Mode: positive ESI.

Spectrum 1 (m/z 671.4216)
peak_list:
- [67.0551, 26.5, "C5H7+"]
- [69.0707, 51.1, "C5H9+"]
- [81.0706, 90.0, "C6H9+"]
- [83.0863, 32.2, "C6H11+"]
- [95.0862, 100.0, "C7H11+"]
- [109.1017, 63.0, "C8H13+"]
- [123.1172, 37.0, "C9H15+"]
- [151.1483, 30.5, "C11H19+"]
- [293.2842, 37.9, "C20H37O+"]
- [311.2947, 29.9, "C20H39O2+"]
Call: Ion formula C32H63O14+; adduct and structure open. Estimated probability 0.96. Collision energy 27.5.

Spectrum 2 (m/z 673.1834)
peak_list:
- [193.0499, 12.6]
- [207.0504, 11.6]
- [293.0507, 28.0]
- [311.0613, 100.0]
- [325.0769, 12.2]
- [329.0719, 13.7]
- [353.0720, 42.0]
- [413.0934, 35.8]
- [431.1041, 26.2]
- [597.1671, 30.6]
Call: No annotation. Collision energy 27.5.

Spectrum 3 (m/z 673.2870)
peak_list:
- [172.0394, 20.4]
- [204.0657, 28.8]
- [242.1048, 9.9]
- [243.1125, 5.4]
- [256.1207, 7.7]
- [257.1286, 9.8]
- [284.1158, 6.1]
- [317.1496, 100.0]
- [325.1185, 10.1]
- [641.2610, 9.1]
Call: Not annotated. Collision energy 27.5.

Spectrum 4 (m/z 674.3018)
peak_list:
- [67.0551, 18.7, "C5H7+"]
- [81.0706, 100.0, "C6H9+"]
- [95.0861, 19.2, "C7H11+"]
- [123.1171, 86.1, "C9H15+"]
- [147.0441, 16.5, "C9H7O2+"]
- [151.1118, 16.1, "C10H15O+"]
- [169.1224, 48.4, "C10H17O2+"]
- [187.1330, 25.4, "C10H19O3+"]
- [295.1541, 25.5, "C16H23O5+"]
- [331.1751, 62.8, "C16H27O7+"]
Call: C31H48NO15+; most likely C31H44O15 as [M+NH4]+. No structure assigned. Estimated probability 0.94. Collision energy 27.5.

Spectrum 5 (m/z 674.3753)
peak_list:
- [67.0551, 27.1, "C5H7+"]
- [79.0550, 19.5, "C6H7+"]
- [81.0706, 39.8, "C6H9+"]
- [91.0549, 14.4, "C7H7+"]
- [93.0705, 32.3, "C7H9+"]
- [107.0861, 15.5, "C8H11+"]
- [149.1327, 15.2, "C11H17+"]
- [269.1750, 52.3, "C15H25O4+"]
- [283.1542, 34.2, "C15H23O5+"]
- [477.2853, 100.0, "C27H41O7+"]
Call: C33H56NO13+; most likely C33H52O13 as [M+NH4]+. No structure assigned. Estimated probability 0.96. Collision energy 27.5.

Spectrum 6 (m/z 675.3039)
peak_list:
- [70.0660, 15.1, "C4H8N+"]
- [112.0762, 14.4, "C6H10NO+"]
- [138.0915, 6.3, "C8H12NO+"]
- [140.0708, 10.0, "C7H10NO2+"]
- [166.0864, 7.6, "C9H12NO2+"]
- [339.1343, 24.4, "C19H19N2O4+"]
- [355.1289, 7.4, "C19H19N2O5+"]
- [367.1292, 12.6, "C20H19N2O5+"]
- [520.2093, 7.3, "C28H30N3O7+"]
- [552.2347, 100.0, "C29H34N3O8+"]
Call: C36H43N4O9+; most likely C36H42N4O9 as [M+H]+. No structure assigned. Likely class: Tetrapyrroles and derivatives. Estimated probability 0.95. Collision energy 27.5.

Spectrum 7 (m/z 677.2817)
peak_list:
- [110.0969, 41.1, "C7H12N+"]
- [120.0811, 24.8, "C8H10N+"]
- [138.0915, 45.7, "C8H12NO+"]
- [166.0865, 42.4, "C9H12NO2+"]
- [416.1604, 23.3, "C24H22N3O4+"]
- [434.1714, 23.6, "C24H24N3O5+"]
- [446.1714, 42.3, "C25H24N3O5+"]
- [599.2502, 43.2, "C33H35N4O7+ (loss of C2H6O3)"]
- [645.2557, 55.7, "C34H37N4O9+ (loss of CH4O)"]
- [677.2816, 100.0, "C35H41N4O10+ precursor"]
Call: C35H41N4O10+; most likely C35H40N4O10 as [M+H]+. No structure assigned. Likely class: Tetrapyrroles and derivatives. Estimated probability 0.93. Collision energy 27.5.
Structure candidates for C35H40N4O10 [M+H]+, most likely first: COC(=O)C1C(=O)c2c([nH]c(Cc3[nH]c(C=O)c(C)c3CCO)c2C)C1=C1N=C(C=C2NC(=O)C(C(O)CO)=C2C)C(C)C1CCC(=O)O (in silico) (0.15); none of these (0.85)

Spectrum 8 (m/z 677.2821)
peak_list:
- [110.0968, 56.4, "C7H12N+"]
- [138.0916, 68.2, "C8H12NO+"]
- [166.0865, 63.7, "C9H12NO2+"]
- [462.1660, 58.3, "C25H24N3O6+"]
- [474.1655, 68.0, "C26H24N3O6+"]
- [506.1924, 47.5, "C27H28N3O7+"]
- [512.2031, 100.0, "C26H30N3O8+"]
- [524.2032, 74.6, "C27H30N3O8+"]
- [627.2454, 96.5, "C34H35N4O8+ (loss of CH6O2)"]
- [659.2698, 64.6]
Call: C35H41N4O10+; most likely C35H40N4O10 as [M+H]+. No structure assigned. Likely class: Tetrapyrroles and derivatives. Estimated probability 0.98. Collision energy 27.5.

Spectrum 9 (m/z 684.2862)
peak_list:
- [69.0344, 6.4, "C4H5O+"]
- [73.0293, 6.3, "C3H5O2+"]
- [85.0291, 6.3, "C4H5O2+"]
- [137.0599, 100.0, "C8H9O2+"]
- [151.0756, 13.4, "C9H11O2+"]
- [177.0912, 13.5, "C11H13O2+"]
- [305.1176, 14.1, "C20H17O3+"]
- [337.1436, 6.1, "C21H21O4+"]
- [355.1543, 31.2, "C21H23O5+"]
- [373.1648, 61.2, "C21H25O6+"]
Call: C32H46NO15+; most likely C32H42O15 as [M+NH4]+. No structure assigned. Likely class: Lignan glycosides. Estimated probability 0.98. Collision energy 27.5.
Structure candidates for C32H42O15 [M+NH4]+, most likely first: COc1ccc(CC2COC(=O)C2Cc2ccc(OC3OC(COC4OCC(O)(CO)C4O)C(O)C(O)C3O)c(OC)c2)cc1OC (0.12); none of these (0.88)

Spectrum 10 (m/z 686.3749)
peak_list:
- [67.0551, 20.3, "C5H7+"]
- [79.0550, 33.2, "C6H7+"]
- [81.0705, 18.0, "C6H9+"]
- [91.0548, 25.3, "C7H7+"]
- [93.0705, 34.7, "C7H9+"]
- [105.0703, 19.4, "C8H9+"]
- [147.1169, 17.1, "C11H15+"]
- [281.1749, 36.8, "C16H25O4+"]
- [283.1540, 31.7, "C15H23O5+"]
- [489.2848, 100.0, "C28H41O7+"]
Call: C34H56NO13+; most likely C34H52O13 as [M+NH4]+. No structure assigned. Estimated probability 0.91. Collision energy 27.5.

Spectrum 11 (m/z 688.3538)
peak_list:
- [55.0551, 7.5, "C4H7+"]
- [79.0549, 10.0, "C6H7+"]
- [81.0705, 9.2, "C6H9+"]
- [93.0704, 13.4, "C7H9+"]
- [107.0859, 7.4, "C8H11+"]
- [135.1169, 8.1, "C10H15+"]
- [145.1013, 10.1, "C11H13+"]
- [163.1118, 16.6, "C11H15O+"]
- [283.1539, 100.0, "C15H23O5+"]
- [491.2642, 49.6, "C27H39O8+"]
Call: C33H54NO14+; most likely C33H50O14 as [M+NH4]+. No structure assigned. Estimated probability 0.94. Collision energy 27.5.

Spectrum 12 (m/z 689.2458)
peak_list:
- [163.0392, 33.8, "C9H7O3+"]
- [204.0293, 75.0, "C10H6NO4+"]
- [211.0867, 19.7, "C13H11N2O+"]
- [222.0399, 46.9, "C10H8NO5+"]
- [236.0554, 16.6, "C11H10NO5+"]
- [376.1658, 58.6, "C22H22N3O3+"]
- [418.1765, 62.1, "C24H24N3O4+"]
- [436.1872, 100.0, "C24H26N3O5+"]
- [611.2134, 31.8, "C33H31N4O8+ (loss of C2H6O3)"]
- [639.2090, 60.3, "C34H31N4O9+ (loss of CH6O2)"]
Call: C35H37N4O11+; most likely C35H36N4O11 as [M+H]+. No structure assigned. Likely class: Tetrapyrroles and derivatives. Estimated probability 0.93. Collision energy 27.5.

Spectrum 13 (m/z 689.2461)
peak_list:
- [152.0343, 14.4, "C7H6NO3+"]
- [204.0294, 74.1, "C10H6NO4+"]
- [211.0869, 17.7, "C13H11N2O+"]
- [222.0399, 45.4, "C10H8NO5+"]
- [236.0555, 15.7, "C11H10NO5+"]
- [376.1658, 58.9, "C22H22N3O3+"]
- [418.1766, 61.8, "C24H24N3O4+"]
- [436.1873, 100.0, "C24H26N3O5+"]
- [611.2144, 30.3, "C33H31N4O8+ (loss of C2H6O3)"]
- [639.2089, 46.3, "C34H31N4O9+ (loss of CH6O2)"]
Call: C35H37N4O11+; most likely C35H36N4O11 as [M+H]+. No structure assigned. Likely class: Tetrapyrroles and derivatives. Estimated probability 0.94. Collision energy 27.5.

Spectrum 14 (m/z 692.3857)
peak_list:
- [55.0551, 34.1, "C4H7+"]
- [67.0551, 100.0, "C5H7+"]
- [79.0550, 40.2, "C6H7+"]
- [81.0706, 72.0, "C6H9+"]
- [93.0705, 43.1, "C7H9+"]
- [109.1016, 53.3, "C8H13+"]
- [229.1436, 55.2, "C12H21O4+"]
- [269.1749, 66.8, "C15H25O4+"]
- [423.2744, 34.7, "C24H39O6+"]
- [495.2959, 73.5, "C27H43O8+"]
Call: C33H58NO14+; most likely C33H54O14 as [M+NH4]+. No structure assigned. Estimated probability 0.95. Collision energy 27.5.

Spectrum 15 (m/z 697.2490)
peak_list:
- [81.0342, 2.1]
- [89.0392, 6.2, "C7H5+"]
- [117.0339, 7.0, "C8H5O+"]
- [135.0442, 14.7, "C8H7O2+"]
- [137.0598, 3.0]
- [145.0285, 10.9, "C9H5O2+"]
- [163.0391, 100.0, "C9H7O3+"]
- [181.0499, 3.1]
- [325.0913, 4.5]
- [697.2587, 3.1, "C36H41O14+ precursor"]
Call: Ion formula C36H41O14+; adduct and structure open. Likely class: Lignan glycosides. Estimated probability 0.96. Collision energy 27.5.

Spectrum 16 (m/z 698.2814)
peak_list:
- [91.0549, 8.4, "C7H7+"]
- [119.0495, 20.0, "C8H7O+"]
- [137.0599, 4.8]
- [147.0442, 100.0, "C9H7O2+"]
Call: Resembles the [M+NH4]+ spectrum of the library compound (O=C(CCc1ccc(O)cc1)CC(CCc1ccc(O)cc1)OC1OC(COC(=O)C=Cc2ccc(O)cc2)C(O)C(O)C1O, m/z 640.2752); the precursor differs by +C2H2O2. (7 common, 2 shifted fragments) That gives C36H40O13 ([M+NH4]+). The link is tentative. Collision energy 27.5.

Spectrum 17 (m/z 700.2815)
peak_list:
- [85.0291, 12.2, "C4H5O2+"]
- [137.0599, 68.6, "C8H9O2+"]
- [143.0493, 9.8, "C10H7O+"]
- [160.0521, 14.1, "C10H8O2+•"]
- [175.0756, 100.0, "C11H11O2+"]
- [187.0756, 34.3, "C12H11O2+"]
- [205.0862, 25.3, "C12H13O3+"]
- [235.0966, 42.5, "C13H15O4+"]
- [323.1276, 7.2, "C20H19O4+"]
- [341.1386, 14.0, "C20H21O5+"]
Call: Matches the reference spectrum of Pinoresinol diglucoside. Formula C32H42O16, ion [M+NH4]+, structure COc1cc(C2OCC3C(c4ccc(OC5OC(CO)C(O)C(O)C5O)c(OC)c4)OCC23)ccc1OC1OC(CO)C(O)C(O)C1O. Regioisomers cannot be ruled out by MS2. Class: Lignans, neolignans and related compounds / Lignan glycosides. Collision energy 27.5.

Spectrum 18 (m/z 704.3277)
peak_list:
- [79.0549, 18.6, "C6H7+"]
- [81.0342, 10.6, "C5H5O+"]
- [91.0548, 16.9, "C7H7+"]
- [93.0704, 100.0, "C7H9+"]
- [107.0859, 14.3, "C8H11+"]
- [121.1014, 96.4, "C9H13+"]
- [137.0598, 23.4, "C8H9O2+"]
- [149.0962, 30.1, "C10H13O+"]
- [167.1068, 27.3, "C10H15O2+"]
- [311.1489, 20.6, "C16H23O6+"]
Call: C36H50NO13+; most likely C36H46O13 as [M+NH4]+. No structure assigned. Estimated probability 0.96. Collision energy 27.5.

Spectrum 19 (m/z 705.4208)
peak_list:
- [67.0551, 34.5, "C5H7+"]
- [79.0550, 31.4, "C6H7+"]
- [81.0343, 36.0, "C5H5O+"]
- [81.0706, 35.1, "C6H9+"]
- [91.0549, 36.7, "C7H7+"]
- [93.0704, 27.8, "C7H9+"]
- [105.0703, 31.3, "C8H9+"]
- [119.0859, 23.5, "C9H11+"]
- [525.3582, 26.1, "C33H49O5+"]
- [543.3685, 100.0, "C33H51O6+"]
Call: Ion formula C39H61O11+; adduct and structure open. Estimated probability 0.96. Collision energy 27.5.

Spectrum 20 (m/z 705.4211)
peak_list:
- [67.0551, 21.9, "C5H7+"]
- [79.0550, 18.3, "C6H7+"]
- [81.0342, 19.2, "C5H5O+"]
- [81.0706, 20.6, "C6H9+"]
- [91.0549, 17.3, "C7H7+"]
- [93.0704, 15.3, "C7H9+"]
- [105.0704, 15.9, "C8H9+"]
- [525.3587, 21.0, "C33H49O5+"]
- [543.3685, 100.0, "C33H51O6+"]
- [705.4230, 14.4, "C39H61O11+ precursor"]
Call: Ion formula C39H61O11+; adduct and structure open. Estimated probability 0.96. Collision energy 27.5.

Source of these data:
Species named by the depositors: Forsythia viridissima
MS platform: Q Exactive
Study: Reference metabolome of Forsythia viridissima, several tissues, redundant spectra removed
